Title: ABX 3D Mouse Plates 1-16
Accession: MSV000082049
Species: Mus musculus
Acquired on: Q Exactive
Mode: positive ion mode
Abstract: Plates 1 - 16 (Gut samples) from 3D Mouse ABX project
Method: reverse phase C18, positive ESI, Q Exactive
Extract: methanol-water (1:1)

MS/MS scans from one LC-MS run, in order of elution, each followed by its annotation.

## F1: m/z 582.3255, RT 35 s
> 70.065 (100) C4H8N+
> 72.081 (12) C4H10N+
> 84.081 (11) C5H10N+
> 86.097 (26) C5H12N+
> 98.060 (11) C5H8NO+
> 110.071 (21) C5H8N3+
> 126.055 (12) C6H8NO2+
> 136.076 (25) C8H10NO+
> 183.149 (31) C10H19N2O+
> 211.144 (21) C11H19N2O2+
> 226.119 (20) C10H16N3O3+
> 235.144 (12) C13H19N2O2+
> 372.188 (18) C15H26N5O6+
> 469.240 (21) C20H33N6O7+
Interpretation: Likely formula C26H43N7O8 ([M+H]+, ion C26H44N7O8+). Likely class: Polypeptides.

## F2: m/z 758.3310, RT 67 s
> 70.065 (100) C4H8N+
> 86.097 (16) C5H12N+
> 91.928 (13)
> 127.087 (8) C6H11N2O+
> 197.043 (8)
> 199.108 (9)
> 224.104 (11)
> 227.103 (14)
> 270.272 (8)
> 284.125 (8)
> 342.131 (36)
> 442.030 (8)
> 459.067 (8) C21H11N6O7+
> 580.959 (9)
Interpretation: Ion C39H45FN7O8+; neutral C39H44FN7O8, RDBE 21; structure open.

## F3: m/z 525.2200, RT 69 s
> 70.065 (60) C4H8N+
> 72.081 (100) C4H10N+
> 84.045 (26) C4H6NO+
> 84.081 (14) C5H10N+
> 86.097 (46) C5H12N+
> 102.055 (15) C4H8NO2+
> 110.071 (26) C5H8N3+
> 120.081 (38) C8H10N+
> 129.102 (27)
> 136.076 (91) C8H10NO+
> 148.060 (13) C5H10NO4+
> 156.077 (14) C6H10N3O2+
> 279.097 (13) C13H15N2O5+
> 297.117 (26)
Interpretation: Likely formula C23H32N4O10 ([M+H]+, ion C23H33N4O10+). Likely class: Polypeptides.
Chance of each structure for C23H32N4O10 [M+H]+: CC(C)C(NC(=O)C(CC(=O)O)NC(=O)C(N)Cc1ccc(O)cc1)C(=O)NC(CCC(=O)O)C(=O)O (in silico) 0.17; other 0.83

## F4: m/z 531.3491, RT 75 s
> 70.065 (42) C4H8N+
> 72.081 (15) C4H10N+
> 84.081 (12) C5H10N+
> 86.096 (100) C5H12N+
> 102.055 (7) C4H8NO2+
> 129.102 (16)
> 130.086 (9) C6H12NO2+
> 147.113 (14) C6H15N2O2+
> 159.076 (9) C6H11N2O3+
> 173.092 (10) C7H13N2O3+
> 201.087 (14)
> 243.134 (9) C11H19N2O4+
> 272.160 (12) C12H22N3O4+
> 531.349 (16) precursor
Interpretation: Composition C24H47N6O7+; not identified further.

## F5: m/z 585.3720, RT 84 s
> 70.065 (100) C4H8N+
> 72.081 (12) C4H10N+
> 84.081 (28) C5H10N+
> 86.096 (62) C5H12N+
> 110.071 (31) C5H8N3+
> 112.087 (10) C5H10N3+
> 129.102 (40)
> 140.082 (13) C6H10N3O+
> 155.081 (11) C7H11N2O2+
> 173.129 (43) C8H17N2O2+
> 175.119 (11) C6H15N4O2+
> 201.124 (13) C9H17N2O3+
> 255.145 (33) C11H19N4O3+
> 585.372 (52) precursor
Interpretation: Composition C26H49N8O7+; not identified further.

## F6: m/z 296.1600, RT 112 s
> 70.065 (19) C4H8N+
> 72.081 (10) C4H10N+
> 84.044 (11) C4H6NO+
> 84.081 (12) C5H10N+
> 86.097 (41) C5H12N+
> 110.071 (9) C5H8N3+
> 119.049 (6) C8H7O+
> 120.081 (34) C8H10N+
> 129.102 (11)
> 130.086 (4) C6H12NO2+
> 136.076 (100) C8H10NO+
> 137.079 (13)
> 166.086 (11) C9H12NO2+
> 296.157 (43) precursor
Interpretation: Likely formula C14H21N3O4 ([M+H]+, ion C14H22N3O4+). Likely class: Carboxylic acids and derivatives.
Chance of each structure: NCCCC(NC(=O)C(N)Cc1ccc(O)cc1)C(=O)O as [M+H]+ (in silico) 0.17; tyrosyl-proline, NC(Cc1ccc(O)cc1)C(=O)N1CCCC1C(=O)O as [M+NH4]+ 0.04; other 0.79

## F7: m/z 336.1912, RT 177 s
> 70.065 (10) C4H8N+
> 72.081 (3) C4H10N+
> 84.081 (3) C5H10N+
> 86.096 (65) C5H12N+
> 120.081 (52) C8H10N+
> 136.076 (4) C8H10NO+
> 143.118 (100) C7H15N2O+
> 144.122 (2)
> 166.086 (35) C9H12NO2+
> 171.113 (16) C8H15N2O2+
> 173.092 (8)
> 177.102 (2)
Interpretation: Level 3: related to the [M+H]+ ion of Glu-Val-Phe, CC(C)C(NC(=O)C(N)CCC(=O)O)C(=O)NC(Cc1ccccc1)C(=O)O, with -C2H2O2 (-58.0055 Da). 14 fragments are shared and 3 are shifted. Formula C17H25N3O4, [M+H]+. The scaffold is a hypothesis.

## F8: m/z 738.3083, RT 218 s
> 70.065 (30) C4H8N+
> 72.081 (9) C4H10N+
> 84.081 (6) C5H10N+
> 86.097 (29) C5H12N+
> 110.071 (6) C5H8N3+
> 120.081 (100) C8H10N+
> 129.103 (5)
> 159.092 (6) C10H11N2+
> 188.071 (15) C11H10NO2+
> 205.097 (9) C11H13N2O2+
> 261.124 (6) C14H17N2O3+
> 263.103 (23)
> 320.125 (9)
> 345.157 (6)
Interpretation: Composition C35H44N7O11+; not identified further. Likely class: Polypeptides.

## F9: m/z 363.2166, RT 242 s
> 93.070 (20) C7H9+
> 97.065 (28) C6H9O+
> 119.086 (19) C9H11+
> 121.065 (98) C8H9O+
> 123.081 (51) C8H11O+
> 135.080 (20) C9H11O+
> 151.075 (23) C9H11O2+
> 171.117 (18) C13H15+
> 281.189 (48) C20H25O+
> 299.201 (28) C20H27O2+
> 309.185 (54) C21H25O2+
> 327.197 (34) C21H27O3+
> 345.207 (53) C21H29O4+
> 363.217 (100) precursor
Interpretation: Likely formula C21H30O5 ([M+H]+, ion C21H31O5+).
Chance of each structure for C21H30O5 [M+H]+: Hydrocortisone, CC12CCC(=O)C=C1CCC1C2C(O)CC2(C)C1CCC2(O)C(=O)CO 0.13; 6-Hydroxycorticosterone, CC12CCC(=O)C=C1C(O)CC1C2C(O)CC2(C)C(C(=O)CO)CCC12 0.07; CC12CCC(=O)C=C1CCC1C2C(O)CC2(C=O)C(C(O)CO)CCC12 0.06; CC12CCC(=O)C=C1CCC1C2C(O)CC2(C)C(C(=O)C(O)O)CCC12 0.05; other 0.69

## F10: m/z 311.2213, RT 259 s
> 55.055 (34) C4H7+
> 67.055 (48) C5H7+
> 81.070 (33) C6H9+
> 83.086 (50) C6H11+
> 93.070 (36) C7H9+
> 95.049 (38) C6H7O+
> 95.086 (48) C7H11+
> 109.101 (60) C8H13+
> 139.112 (76) C9H15O+
> 151.112 (32) C10H15O+
> 163.111 (32) C11H15O+
> 165.128 (36) C11H17O+
> 275.200 (35) C18H27O2+
> 293.211 (100) C18H29O3+
Interpretation: Level 3: related to FA 18:3;O, with +O (+15.9949 Da). (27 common, 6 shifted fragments) That gives C18H30O4 ([M+H]+). The formula is firmer than the structure.

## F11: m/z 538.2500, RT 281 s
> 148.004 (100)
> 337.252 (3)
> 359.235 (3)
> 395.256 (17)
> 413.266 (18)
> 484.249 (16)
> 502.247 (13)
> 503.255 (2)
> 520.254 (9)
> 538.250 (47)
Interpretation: Not annotated.

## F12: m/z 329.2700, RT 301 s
> 67.054 (19) C5H7+
> 81.070 (47) C6H9+
> 83.086 (9) C6H11+
> 95.085 (54) C7H11+
> 97.101 (6) C7H13+
> 107.086 (7) C8H11+
> 109.101 (43) C8H13+
> 121.101 (22) C9H13+
> 123.117 (18) C9H15+
> 135.117 (18) C10H15+
> 137.132 (10) C10H17+
> 161.132 (9) C12H17+
> 261.221 (23) C18H29O+
> 279.232 (100) C18H31O2+
Interpretation: Likely formula C19H36O4 ([M+H]+, ion C19H37O4+).
